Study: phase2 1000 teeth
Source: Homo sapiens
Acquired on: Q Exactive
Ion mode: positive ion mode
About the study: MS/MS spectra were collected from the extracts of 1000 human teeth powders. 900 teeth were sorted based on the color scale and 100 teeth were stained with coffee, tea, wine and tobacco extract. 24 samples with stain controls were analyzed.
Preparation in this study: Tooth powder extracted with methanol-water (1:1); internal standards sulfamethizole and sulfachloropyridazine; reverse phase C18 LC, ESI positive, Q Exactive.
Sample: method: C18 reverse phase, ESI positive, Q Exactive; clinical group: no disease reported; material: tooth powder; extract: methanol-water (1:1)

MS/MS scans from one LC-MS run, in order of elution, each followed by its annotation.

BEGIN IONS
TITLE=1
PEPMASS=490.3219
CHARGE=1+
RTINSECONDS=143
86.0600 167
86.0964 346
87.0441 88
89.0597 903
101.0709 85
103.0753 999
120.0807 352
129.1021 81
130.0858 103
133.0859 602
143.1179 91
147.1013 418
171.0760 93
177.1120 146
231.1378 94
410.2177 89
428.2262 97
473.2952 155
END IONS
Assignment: Ion formula C21H48NO11+; adduct and structure open. (p = 1.00).
Peak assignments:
87.0441 C4H7O2+
89.0597 C4H9O2+
103.0753 C5H11O2+
133.0859 C6H13O3+
147.1013 C7H15O3+
177.1120 C8H17O4+
231.1378 C15H19O2+
473.2952 C21H45O11+

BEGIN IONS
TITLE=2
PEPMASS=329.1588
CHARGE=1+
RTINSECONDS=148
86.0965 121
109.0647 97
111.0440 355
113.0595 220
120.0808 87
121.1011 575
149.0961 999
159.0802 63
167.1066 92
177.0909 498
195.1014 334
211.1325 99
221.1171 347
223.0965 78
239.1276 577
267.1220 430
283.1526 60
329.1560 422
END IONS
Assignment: Level 4: C16H25O7+.
Peak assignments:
109.0647 C7H9O+
111.0440 C6H7O2+
113.0595 C6H9O2+
121.1011 C9H13+
149.0961 C10H13O+
159.0802 C11H11O+
167.1066 C10H15O2+
177.0909 C11H13O2+
195.1014 C11H15O3+
211.1325 C12H19O3+
221.1171 C13H17O3+
223.0965 C12H15O4+
239.1276 C13H19O4+
267.1220 C14H19O5+
283.1526 C15H23O5+
329.1560 C16H25O7+ precursor

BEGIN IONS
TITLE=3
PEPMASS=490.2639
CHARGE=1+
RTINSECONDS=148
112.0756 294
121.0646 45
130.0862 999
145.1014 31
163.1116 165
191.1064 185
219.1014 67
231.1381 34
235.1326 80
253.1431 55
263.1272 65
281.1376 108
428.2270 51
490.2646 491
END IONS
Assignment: Ion formula C23H40NO10+; adduct and structure open. (p = 0.94).
Peak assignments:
112.0756 C6H10NO+
121.0646 C8H9O+
130.0862 C6H12NO2+
163.1116 C11H15O+
191.1064 C12H15O2+
219.1014 C13H15O3+
235.1326 C14H19O3+
253.1431 C14H21O4+
263.1272 C15H19O4+
281.1376 C15H21O5+
428.2270 C21H34NO8+
490.2646 C23H40NO10+ precursor

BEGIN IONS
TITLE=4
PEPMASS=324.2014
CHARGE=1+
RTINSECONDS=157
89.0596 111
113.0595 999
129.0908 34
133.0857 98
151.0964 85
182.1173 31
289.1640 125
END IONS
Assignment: Best ion formula, uncertain: C14H30NO7+. This ion alone may not settle the call. (p = 0.76).
Peak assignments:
89.0596 C4H9O2+
113.0595 C6H9O2+
133.0857 C6H13O3+
151.0964 C6H15O4+
289.1640 C14H25O6+

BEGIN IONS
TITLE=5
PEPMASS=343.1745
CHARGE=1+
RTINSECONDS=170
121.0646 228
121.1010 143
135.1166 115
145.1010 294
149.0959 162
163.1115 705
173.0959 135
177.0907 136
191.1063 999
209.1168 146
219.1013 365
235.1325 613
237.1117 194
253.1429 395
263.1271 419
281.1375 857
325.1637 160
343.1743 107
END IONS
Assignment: Ion formula C17H27O7+; adduct and structure open. (p = 1.00).
Peak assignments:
121.0646 C8H9O+
121.1010 C9H13+
135.1166 C10H15+
145.1010 C11H13+
149.0959 C10H13O+
163.1115 C11H15O+
173.0959 C12H13O+
177.0907 C11H13O2+
191.1063 C12H15O2+
209.1168 C12H17O3+
235.1325 C14H19O3+
237.1117 C13H17O4+
253.1429 C14H21O4+
263.1271 C15H19O4+
281.1375 C15H21O5+
325.1637 C17H25O6+
343.1743 C17H27O7+ precursor

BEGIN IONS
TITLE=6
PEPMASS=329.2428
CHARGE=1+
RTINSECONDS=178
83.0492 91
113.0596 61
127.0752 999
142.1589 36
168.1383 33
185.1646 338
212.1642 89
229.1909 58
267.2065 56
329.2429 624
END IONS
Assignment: Best ion formula, uncertain: C17H33N2O4+. (p = 0.85).
Peak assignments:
83.0492 C5H7O+
113.0596 C6H9O2+
127.0752 C7H11O2+
185.1646 C10H21N2O+
212.1642 C12H22NO2+
229.1909 C12H25N2O2+
267.2065 C15H27N2O2+
329.2429 C17H33N2O4+ precursor

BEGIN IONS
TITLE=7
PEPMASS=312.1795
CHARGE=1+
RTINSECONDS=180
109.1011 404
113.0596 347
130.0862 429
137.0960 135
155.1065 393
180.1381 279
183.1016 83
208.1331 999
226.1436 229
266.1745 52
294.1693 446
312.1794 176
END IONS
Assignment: C16H26NO5+; most likely C16H25NO5 as [M+H]+. No structure assigned. Class: Carboxylic acids and derivatives. (p = 0.86).
Peak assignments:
109.1011 C8H13+
113.0596 C6H9O2+
130.0862 C6H12NO2+
137.0960 C9H13O+
155.1065 C9H15O2+
180.1381 C11H18NO+
183.1016 C10H15O3+
208.1331 C12H18NO2+
226.1436 C12H20NO3+
266.1745 C15H24NO3+
294.1693 C16H24NO4+
312.1794 C16H26NO5+ precursor

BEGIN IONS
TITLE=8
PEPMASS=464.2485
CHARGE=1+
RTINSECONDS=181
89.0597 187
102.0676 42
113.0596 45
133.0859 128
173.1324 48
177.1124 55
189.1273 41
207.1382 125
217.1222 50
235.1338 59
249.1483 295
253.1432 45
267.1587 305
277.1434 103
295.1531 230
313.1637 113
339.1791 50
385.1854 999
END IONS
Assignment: C21H38NO10+; most likely C21H34O10 as [M+NH4]+. No structure assigned. (p = 0.96).
Peak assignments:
89.0597 C4H9O2+
113.0596 C6H9O2+
133.0859 C6H13O3+
173.1324 C13H17+
177.1124 C8H17O4+
189.1273 C13H17O+
207.1382 C13H19O2+
217.1222 C14H17O2+
249.1483 C15H21O3+
253.1432 C14H21O4+
267.1587 C15H23O4+
313.1637 C16H25O6+
339.1791 C18H27O6+
385.1854 C19H29O8+

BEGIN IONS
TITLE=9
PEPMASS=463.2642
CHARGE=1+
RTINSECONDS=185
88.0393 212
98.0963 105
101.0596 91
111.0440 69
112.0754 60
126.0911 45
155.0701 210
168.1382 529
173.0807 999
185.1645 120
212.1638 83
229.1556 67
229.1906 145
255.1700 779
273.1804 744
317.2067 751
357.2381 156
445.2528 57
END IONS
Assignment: C21H39N2O9+; most likely C21H38N2O9 as [M+H]+. No structure assigned. (p = 0.95).
Peak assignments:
88.0393 C3H6NO2+
98.0963 C6H12N+
101.0596 C5H9O2+
111.0440 C6H7O2+
112.0754 C6H10NO+
126.0911 C7H12NO+
155.0701 C8H11O3+
168.1382 C10H18NO+
173.0807 C8H13O4+
185.1645 C10H21N2O+
212.1638 C12H22NO2+
229.1906 C12H25N2O2+
255.1700 C13H23N2O3+
273.1804 C13H25N2O4+
317.2067 C15H29N2O5+
357.2381 C18H33N2O5+
445.2528 C21H37N2O8+

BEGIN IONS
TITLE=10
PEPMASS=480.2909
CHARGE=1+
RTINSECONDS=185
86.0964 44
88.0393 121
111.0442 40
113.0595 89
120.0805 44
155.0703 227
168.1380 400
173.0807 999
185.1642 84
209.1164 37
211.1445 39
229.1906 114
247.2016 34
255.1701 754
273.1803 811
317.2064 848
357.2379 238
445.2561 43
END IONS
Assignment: Ion formula C21H42N3O9+; adduct and structure open. This ion alone may not settle the call. (p = 0.91).
Peak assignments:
86.0964 C5H12N+
88.0393 C3H6NO2+
113.0595 C6H9O2+
120.0805 C8H10N+
155.0703 C8H11O3+
168.1380 C10H18NO+
173.0807 C8H13O4+
185.1642 C10H21N2O+
229.1906 C12H25N2O2+
255.1701 C13H23N2O3+
273.1803 C13H25N2O4+
317.2064 C15H29N2O5+
357.2379 C18H33N2O5+
445.2561 C21H37N2O8+

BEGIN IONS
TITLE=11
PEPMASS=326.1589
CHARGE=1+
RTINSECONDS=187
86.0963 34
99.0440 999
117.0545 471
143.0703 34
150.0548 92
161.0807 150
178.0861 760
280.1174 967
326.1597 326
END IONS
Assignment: Ion formula C16H24NO6+; adduct and structure open. Class: Benzene and substituted derivatives. (p = 0.99).
Peak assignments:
99.0440 C5H7O2+
117.0545 C5H9O3+
150.0548 C8H8NO2+
161.0807 C7H13O4+
178.0861 C10H12NO2+
280.1174 C14H18NO5+
326.1597 C16H24NO6+ precursor

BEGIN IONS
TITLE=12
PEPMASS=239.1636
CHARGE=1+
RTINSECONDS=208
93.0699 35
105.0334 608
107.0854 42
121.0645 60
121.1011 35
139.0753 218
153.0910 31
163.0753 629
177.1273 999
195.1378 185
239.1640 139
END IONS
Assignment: Ion formula C14H23O3+; adduct and structure open. (p = 0.99).
Peak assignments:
105.0334 C7H5O+
107.0854 C8H11+
121.0645 C8H9O+
139.0753 C8H11O2+
177.1273 C12H17O+
195.1378 C12H19O2+
239.1640 C14H23O3+ precursor

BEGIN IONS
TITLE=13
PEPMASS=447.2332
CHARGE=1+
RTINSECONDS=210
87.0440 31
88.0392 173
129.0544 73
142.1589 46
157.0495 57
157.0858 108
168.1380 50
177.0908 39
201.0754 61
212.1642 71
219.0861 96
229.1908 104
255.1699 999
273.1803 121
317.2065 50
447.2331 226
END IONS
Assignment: Best ion formula, uncertain: C20H35N2O9+. Class: Carboxylic acids and derivatives. This ion alone may not settle the call. (p = 0.85).
Peak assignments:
88.0392 C3H6NO2+
129.0544 C6H9O3+
142.1589 C9H20N+
157.0495 C7H9O4+
157.0858 C8H13O3+
168.1380 C10H18NO+
201.0754 C9H13O5+
212.1642 C12H22NO2+
219.0861 C9H15O6+
229.1908 C12H25N2O2+
255.1699 C13H23N2O3+
273.1803 C13H25N2O4+
317.2065 C15H29N2O5+
447.2331 C20H35N2O9+ precursor

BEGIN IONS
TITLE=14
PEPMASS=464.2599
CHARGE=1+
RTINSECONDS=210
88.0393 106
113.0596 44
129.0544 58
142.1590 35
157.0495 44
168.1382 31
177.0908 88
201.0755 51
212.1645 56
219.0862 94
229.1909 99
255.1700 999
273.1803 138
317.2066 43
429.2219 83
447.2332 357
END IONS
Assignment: Best ion formula, uncertain: C20H38N3O9+. This ion alone may not settle the call. (p = 0.85).
Peak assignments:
88.0393 C3H6NO2+
113.0596 C6H9O2+
129.0544 C6H9O3+
157.0495 C7H9O4+
177.0908 C11H13O2+
201.0755 C9H13O5+
212.1645 C12H22NO2+
219.0862 C9H15O6+
229.1909 C12H25N2O2+
255.1700 C13H23N2O3+
273.1803 C13H25N2O4+
317.2066 C15H29N2O5+
429.2219 C20H33N2O8+
447.2332 C20H35N2O9+

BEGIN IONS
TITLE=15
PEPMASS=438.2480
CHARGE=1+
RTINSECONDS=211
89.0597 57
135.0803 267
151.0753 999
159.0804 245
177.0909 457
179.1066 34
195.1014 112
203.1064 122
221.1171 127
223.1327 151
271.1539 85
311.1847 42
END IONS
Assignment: C23H36NO7+; most likely C23H32O7 as [M+NH4]+. No structure assigned. (p = 0.99).
Peak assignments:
89.0597 C4H9O2+
135.0803 C9H11O+
151.0753 C9H11O2+
159.0804 C11H11O+
177.0909 C11H13O2+
195.1014 C11H15O3+
203.1064 C13H15O2+
221.1171 C13H17O3+
223.1327 C13H19O3+
271.1539 C14H23O5+
311.1847 C17H27O5+

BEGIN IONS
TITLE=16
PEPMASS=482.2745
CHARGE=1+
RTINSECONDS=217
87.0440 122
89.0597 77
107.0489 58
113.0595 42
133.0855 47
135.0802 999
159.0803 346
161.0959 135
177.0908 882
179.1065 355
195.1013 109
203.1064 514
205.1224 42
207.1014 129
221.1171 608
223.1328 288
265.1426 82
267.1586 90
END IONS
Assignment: C25H40NO8+; most likely C25H36O8 as [M+NH4]+. No structure assigned. (p = 0.99).
Peak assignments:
87.0440 C4H7O2+
89.0597 C4H9O2+
107.0489 C7H7O+
113.0595 C6H9O2+
133.0855 C6H13O3+
135.0802 C9H11O+
159.0803 C11H11O+
161.0959 C11H13O+
177.0908 C11H13O2+
179.1065 C11H15O2+
195.1013 C11H15O3+
203.1064 C13H15O2+
205.1224 C13H17O2+
207.1014 C12H15O3+
221.1171 C13H17O3+
223.1328 C13H19O3+
265.1426 C15H21O4+
267.1586 C15H23O4+

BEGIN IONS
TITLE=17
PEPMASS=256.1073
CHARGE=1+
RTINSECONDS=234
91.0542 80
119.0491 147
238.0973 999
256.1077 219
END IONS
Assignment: C14H14N3O2+; most likely C14H13N3O2 as [M+H]+. No structure assigned. Class: Azoles. (p = 1.00).
Structure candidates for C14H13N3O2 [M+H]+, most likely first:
0.37 2-(benzotriazol-2-yl)-4-(2-hydroxyethyl)phenol, OCCc1ccc(O)c(-n2nc3ccccc3n2)c1
0.06 2-(benzotriazol-2-yl)-4-(1-hydroxyethyl)phenol, CC(O)c1ccc(O)c(-n2nc3ccccc3n2)c1
0.05 1-[2-(benzotriazol-2-yl)phenyl]ethane-1,1-diol, CC(O)(O)c1ccccc1-n1nc2ccccc2n1
0.04 3-(benzotriazol-2-yl)-4-(2-hydroxyethyl)phenol, OCCc1ccc(O)cc1-n1nc2ccccc2n1
0.48 something else
Peak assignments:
91.0542 C7H7+
119.0491 C8H7O+
238.0973 C14H12N3O+
256.1077 C14H14N3O2+ precursor

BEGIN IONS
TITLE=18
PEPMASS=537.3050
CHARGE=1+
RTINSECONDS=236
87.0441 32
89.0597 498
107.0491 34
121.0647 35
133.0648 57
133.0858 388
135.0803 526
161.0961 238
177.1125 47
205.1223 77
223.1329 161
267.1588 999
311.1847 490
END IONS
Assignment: C29H45O9+; most likely C29H44O9 as [M+H]+. No structure assigned. Class: Benzene and substituted derivatives. (p = 0.97).
Structure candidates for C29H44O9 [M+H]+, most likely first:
0.19 CC(C)(c1ccc(OCCOCCOCCO)cc1)c1ccc(OCCOCCOCCOCCO)cc1 (in silico)
0.07 CC(C)(c1ccc(OCCOCCOCCO)cc1)c1ccc(OCCOCCOCCO)c(CCO)c1
0.74 something else
Peak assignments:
89.0597 C4H9O2+
133.0648 C9H9O+
133.0858 C6H13O3+
135.0803 C9H11O+
161.0961 C11H13O+
177.1125 C8H17O4+
205.1223 C13H17O2+
223.1329 C13H19O3+
267.1588 C15H23O4+
311.1847 C17H27O5+

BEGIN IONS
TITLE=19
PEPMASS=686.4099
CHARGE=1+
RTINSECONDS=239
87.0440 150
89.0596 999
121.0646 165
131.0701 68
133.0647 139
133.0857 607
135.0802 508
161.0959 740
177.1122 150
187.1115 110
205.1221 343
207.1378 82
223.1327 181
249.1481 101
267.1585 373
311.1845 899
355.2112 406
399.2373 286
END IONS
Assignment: C35H60NO12+; most likely C35H56O12 as [M+NH4]+. No structure assigned. (p = 0.96).
Structure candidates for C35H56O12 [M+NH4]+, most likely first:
0.18 CC(C)(c1ccc(OCCOCCOCCOCCOCCO)cc1)c1ccc(OCCOCCOCCOCCOCCO)cc1
0.07 CC(C)(c1ccc(OCCOCCOCCOCCO)cc1)c1ccc(OCCOCCOCCOCCOCCOCCO)cc1 (in silico)
0.75 something else
Peak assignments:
87.0440 C4H7O2+
89.0596 C4H9O2+
121.0646 C8H9O+
131.0701 C6H11O3+
133.0647 C9H9O+
133.0857 C6H13O3+
135.0802 C9H11O+
161.0959 C11H13O+
177.1122 C8H17O4+
187.1115 C13H15O+
205.1221 C13H17O2+
207.1378 C13H19O2+
223.1327 C13H19O3+
249.1481 C15H21O3+
267.1585 C15H23O4+
311.1845 C17H27O5+
355.2112 C19H31O6+
399.2373 C21H35O7+

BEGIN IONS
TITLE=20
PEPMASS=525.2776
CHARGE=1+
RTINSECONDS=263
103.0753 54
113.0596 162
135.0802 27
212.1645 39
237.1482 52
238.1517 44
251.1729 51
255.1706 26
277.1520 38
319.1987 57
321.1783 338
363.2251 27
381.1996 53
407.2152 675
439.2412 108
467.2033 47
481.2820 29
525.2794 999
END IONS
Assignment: C24H42N2NaO9+; most likely C24H42N2O9 as [M+Na]+. No structure assigned. Class: Carboxylic acids and derivatives. (p = 0.99).
Peak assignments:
103.0753 C5H11O2+
113.0596 C6H9O2+
135.0802 C9H11O+
212.1645 C12H22NO2+
237.1482 C14H21O3+
251.1729 C12H24N2NaO2+
277.1520 C13H22N2NaO3+
319.1987 C16H28N2NaO3+
321.1783 C15H26N2NaO4+
381.1996 C17H30N2NaO6+
407.2152 C19H32N2NaO6+
439.2412 C20H36N2NaO7+
525.2794 C24H42N2NaO9+ precursor
